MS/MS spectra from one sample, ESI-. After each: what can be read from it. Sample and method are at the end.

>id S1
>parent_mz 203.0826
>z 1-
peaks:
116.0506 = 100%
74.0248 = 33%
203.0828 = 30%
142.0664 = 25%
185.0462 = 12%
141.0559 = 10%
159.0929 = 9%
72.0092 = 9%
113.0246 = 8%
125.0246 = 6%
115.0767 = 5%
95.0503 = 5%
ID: Diagnostic: 74.0248 glycinate. Level 2: Tryptophan | C11H12N2O2 | [M-H]- | c12ccccc1c(CC(N)C(=O)O)c[nH]2. Compound class: Organoheterocyclic compounds / Indoles and derivatives. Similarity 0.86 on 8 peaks. Observed at 3.7 min. Energy setting: 60.

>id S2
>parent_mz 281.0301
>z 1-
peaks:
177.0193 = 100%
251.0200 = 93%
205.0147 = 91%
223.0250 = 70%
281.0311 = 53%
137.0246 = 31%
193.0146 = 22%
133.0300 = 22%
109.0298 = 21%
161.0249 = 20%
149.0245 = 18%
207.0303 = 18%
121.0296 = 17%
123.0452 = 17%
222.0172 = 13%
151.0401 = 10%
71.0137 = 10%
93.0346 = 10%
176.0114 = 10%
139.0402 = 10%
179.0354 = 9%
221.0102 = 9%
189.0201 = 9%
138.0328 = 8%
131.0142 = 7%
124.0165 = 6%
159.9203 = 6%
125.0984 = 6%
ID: Ion C12H9O8-, likely [M-H]- of C12H10O8; structure open. Observed at 3.7 min. Energy setting: 60.
Structure candidates for C12H10O8 [M-H]-, most likely first: O=C1c2c(O)c3c(c(O)c2C(=O)C(CO)C1O)OCO3 (in silico), p=0.11; Bikojic acid, O=c1cc(CO)oc(-c2oc(CO)cc(=O)c2O)c1O, p=0.04; O=C1C(=O)C(O)=c2c(O)c(CCO)c(O)c(O)c2=C1O (in silico), p=0.04; something else, p=0.81

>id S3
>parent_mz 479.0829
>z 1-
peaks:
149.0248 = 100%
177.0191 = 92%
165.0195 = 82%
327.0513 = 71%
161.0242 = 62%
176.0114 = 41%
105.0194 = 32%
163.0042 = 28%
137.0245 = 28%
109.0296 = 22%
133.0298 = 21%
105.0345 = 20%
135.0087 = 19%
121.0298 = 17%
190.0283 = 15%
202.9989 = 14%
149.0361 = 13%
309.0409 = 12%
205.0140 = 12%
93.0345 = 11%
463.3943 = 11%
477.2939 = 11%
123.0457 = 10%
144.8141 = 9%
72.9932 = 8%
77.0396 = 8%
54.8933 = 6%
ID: Fragment formulas: 327.0513 C17H11O7-, 177.0191 C9H5O4-, 165.0195 C8H5O4-, 161.0242 C9H5O3-, 149.0248 C8H5O3-, 105.0194 C3H5O4-. Tentative composition C21H19O13-. Observed at 3.7 min. Energy setting: 60.

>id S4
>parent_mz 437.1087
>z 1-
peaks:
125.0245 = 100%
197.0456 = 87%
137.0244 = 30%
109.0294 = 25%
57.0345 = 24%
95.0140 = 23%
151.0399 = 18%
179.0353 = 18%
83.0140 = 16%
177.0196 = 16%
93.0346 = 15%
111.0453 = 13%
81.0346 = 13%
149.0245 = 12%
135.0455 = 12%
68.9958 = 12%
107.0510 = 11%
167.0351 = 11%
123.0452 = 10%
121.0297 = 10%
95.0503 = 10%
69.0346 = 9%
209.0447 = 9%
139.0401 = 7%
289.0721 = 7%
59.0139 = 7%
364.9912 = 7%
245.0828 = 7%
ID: Fragments: 197.0456 C9H9O5-, 137.0244 C7H5O3-, 125.0245 C6H5O3-. Ion C20H21O11-, likely [M-H]- of C20H22O11; structure open. Observed at 3.7 min. Energy setting: 60.

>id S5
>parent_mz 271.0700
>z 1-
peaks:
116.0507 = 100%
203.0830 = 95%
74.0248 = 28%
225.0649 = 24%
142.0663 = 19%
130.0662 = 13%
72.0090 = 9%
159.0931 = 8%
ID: The ion is C12H12N2NaO4-. Likely class: Indoles and derivatives. This ion alone may not settle the call. Observed at 3.7 min. Energy setting: 60.

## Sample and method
Organism: Quercus ilex
Acquired on: Thermo Q Exactive Orbitrap
Time: day 12
Material: leaf
Method: negative mode
Treatment: control (watered, not inoculated)
Run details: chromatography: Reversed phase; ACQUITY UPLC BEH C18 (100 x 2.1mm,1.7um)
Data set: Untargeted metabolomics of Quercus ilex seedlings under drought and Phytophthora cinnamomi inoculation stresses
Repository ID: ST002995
